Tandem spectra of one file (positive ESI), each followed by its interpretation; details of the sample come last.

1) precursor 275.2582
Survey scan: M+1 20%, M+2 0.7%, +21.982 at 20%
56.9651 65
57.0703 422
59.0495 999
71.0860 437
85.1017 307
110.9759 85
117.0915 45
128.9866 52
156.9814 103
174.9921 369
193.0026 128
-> Ion C16H35O3+, likely [M+H]+ of C16H34O3; structure open. Confidence 1.00. It comes off at 2.2 min. CE 35.
Structure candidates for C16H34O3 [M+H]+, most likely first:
1-(1-decoxypropan-2-yloxy)propan-2-ol, CCCCCCCCCCOCC(C)OCC(C)O (14%)
2-(2-decoxypropoxy)propan-1-ol, CCCCCCCCCCOC(C)COC(C)CO (3%)
other (83%)
Peak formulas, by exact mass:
57.0703 = C4H9+
59.0495 = C3H7O+
71.0860 = C5H11+
85.1017 = C6H13+ (C10H22O3 lost)
117.0915 = C6H13O2+ (C10H22O lost)

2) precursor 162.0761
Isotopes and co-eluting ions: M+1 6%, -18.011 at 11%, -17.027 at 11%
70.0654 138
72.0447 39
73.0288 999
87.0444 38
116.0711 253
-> The ion is C6H12NO4+. Confidence 0.99. It comes off at 2.2 min. CE 35.
Peak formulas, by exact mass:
70.0654 = C4H8N+ (C2H4O4 lost)
73.0288 = C3H5O2+ (C3H7NO2 lost)
116.0711 = C5H10NO2+ (CH2O2 lost)

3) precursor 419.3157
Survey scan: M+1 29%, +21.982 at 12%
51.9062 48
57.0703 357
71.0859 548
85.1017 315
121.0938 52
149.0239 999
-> Ion C26H43O4+; neutral C26H42O4, RDBE 6; structure open. It comes off at 2.2 min. CE 35.
Peak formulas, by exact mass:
57.0703 = C4H9+
71.0859 = C5H11+
85.1017 = C6H13+
149.0239 = C8H5O3+

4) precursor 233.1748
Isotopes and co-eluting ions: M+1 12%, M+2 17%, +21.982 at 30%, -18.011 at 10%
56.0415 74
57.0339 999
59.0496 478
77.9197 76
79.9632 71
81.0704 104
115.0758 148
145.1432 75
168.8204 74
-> The ion is C12H25O4+. Confidence 0.98. It comes off at 2.2 min. CE 35.
Structure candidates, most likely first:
C=CCOCC(C)OCC(C)OCC(C)O as [M+H]+ (5%)
Tetrapropylene glycol, CC(O)COC(C)COC(C)COC(C)CO as [M+H-H2O]+ (5%)
other (90%)
Peak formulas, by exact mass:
57.0339 = C3H5O+ (C9H20O3 lost)
59.0496 = C3H7O+ (C9H18O3 lost)
81.0704 = C6H9+ (C6H16O4 lost)
115.0758 = C6H11O2+ (C6H14O2 lost)

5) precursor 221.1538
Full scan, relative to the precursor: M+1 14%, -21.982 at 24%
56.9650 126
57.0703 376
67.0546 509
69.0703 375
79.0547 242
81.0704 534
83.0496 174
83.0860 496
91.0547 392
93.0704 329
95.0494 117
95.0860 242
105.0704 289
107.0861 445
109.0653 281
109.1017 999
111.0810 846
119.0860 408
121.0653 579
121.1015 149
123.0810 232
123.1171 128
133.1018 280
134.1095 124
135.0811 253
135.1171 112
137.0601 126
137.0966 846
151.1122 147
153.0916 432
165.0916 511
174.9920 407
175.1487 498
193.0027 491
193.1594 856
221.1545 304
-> The ion is C14H21O2+. Confidence 1.00. It comes off at 2.2 min. CE 35.
Peak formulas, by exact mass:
57.0703 = C4H9+ (C10H12O2 lost)
67.0546 = C5H7+ (C9H14O2 lost)
69.0703 = C5H9+ (C9H12O2 lost)
79.0547 = C6H7+ (C8H14O2 lost)
81.0704 = C6H9+ (C8H12O2 lost)
83.0496 = C5H7O+ (C9H14O lost)
83.0860 = C6H11+ (C8H10O2 lost)
91.0547 = C7H7+ (C7H14O2 lost)
93.0704 = C7H9+ (C7H12O2 lost)
95.0494 = C6H7O+ (C8H14O lost)
95.0860 = C7H11+ (C7H10O2 lost)
105.0704 = C8H9+ (C6H12O2 lost)
107.0861 = C8H11+ (C6H10O2 lost)
109.0653 = C7H9O+ (C7H12O lost)
109.1017 = C8H13+ (C6H8O2 lost)
111.0810 = C7H11O+ (C7H10O lost)
119.0860 = C9H11+ (C5H10O2 lost)
121.0653 = C8H9O+ (C6H12O lost)
121.1015 = C9H13+ (C5H8O2 lost)
123.0810 = C8H11O+ (C6H10O lost)
123.1171 = C9H15+ (C5H6O2 lost)
133.1018 = C10H13+ (C4H8O2 lost)
134.1095 = C10H14+•
135.0811 = C9H11O+ (C5H10O lost)
135.1171 = C10H15+ (C4H6O2 lost)
137.0601 = C8H9O2+ (C6H12 lost)
137.0966 = C9H13O+ (C5H8O lost)
151.1122 = C10H15O+ (C4H6O lost)
153.0916 = C9H13O2+ (C5H8 lost)
165.0916 = C10H13O2+ (C4H8 lost)
175.1487 = C13H19+ (CH2O2 lost)
193.1594 = C13H21O+ (CO lost)
221.1545 = precursor

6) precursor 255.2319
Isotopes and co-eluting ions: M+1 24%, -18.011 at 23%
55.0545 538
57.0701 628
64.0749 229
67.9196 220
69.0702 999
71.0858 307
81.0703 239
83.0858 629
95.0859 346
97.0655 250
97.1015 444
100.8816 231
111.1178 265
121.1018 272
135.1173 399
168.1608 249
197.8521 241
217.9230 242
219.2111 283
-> The ion is C16H31O2+. Confidence 1.00. It comes off at 2.2 min. CE 35.
Peak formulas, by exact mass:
55.0545 = C4H7+
57.0701 = C4H9+ (C12H22O2 lost)
69.0702 = C5H9+ (C11H22O2 lost)
71.0858 = C5H11+ (C11H20O2 lost)
81.0703 = C6H9+ (C10H22O2 lost)
83.0858 = C6H11+ (C10H20O2 lost)
95.0859 = C7H11+ (C9H20O2 lost)
97.0655 = C6H9O+ (C10H22O lost)
97.1015 = C7H13+ (C9H18O2 lost)
111.1178 = C8H15+ (C8H16O2 lost)
121.1018 = C9H13+ (C7H18O2 lost)
135.1173 = C10H15+ (C6H16O2 lost)
219.2111 = C16H27+ (2 H2O lost)

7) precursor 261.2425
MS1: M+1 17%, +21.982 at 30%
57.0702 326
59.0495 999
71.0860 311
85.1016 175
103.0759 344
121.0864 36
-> Ion C15H33O3+, likely [M+H]+ of C15H32O3; structure open. Class: Organooxygen compounds. Confidence 0.97. It comes off at 2.2 min. CE 35.
Structure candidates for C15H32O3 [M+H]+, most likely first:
1-[2-(2-methoxyethoxy)ethoxy]decane, CCCCCCCCCCOCCOCCOC (45%)
other (55%)
Peak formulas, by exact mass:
57.0702 = C4H9+
59.0495 = C3H7O+
71.0860 = C5H11+ (C10H22O3 lost)
85.1016 = C6H13+ (C9H20O3 lost)
103.0759 = C5H11O2+ (C10H22O lost)

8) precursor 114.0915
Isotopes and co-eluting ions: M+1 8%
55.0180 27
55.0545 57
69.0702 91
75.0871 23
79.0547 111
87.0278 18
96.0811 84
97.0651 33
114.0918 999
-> The ion is C6H12NO+. Confidence 1.00. It comes off at 2.2 min. CE 35.
Peak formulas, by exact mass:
55.0180 = C3H3O+ (C3H9N lost)
55.0545 = C4H7+ (C2H5NO lost)
69.0702 = C5H9+ (CH3NO lost)
79.0547 = C6H7+ (H2O + NH3 lost)
96.0811 = C6H10N+ (H2O lost)
97.0651 = C6H9O+ (NH3 lost)
114.0918 = precursor

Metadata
Organism: Vibrio cholerae
Mass spectrometer: Thermo Fusion Orbitrap
Method: rp pos
Strain: N16961 background
Material: bacterial cells
Sample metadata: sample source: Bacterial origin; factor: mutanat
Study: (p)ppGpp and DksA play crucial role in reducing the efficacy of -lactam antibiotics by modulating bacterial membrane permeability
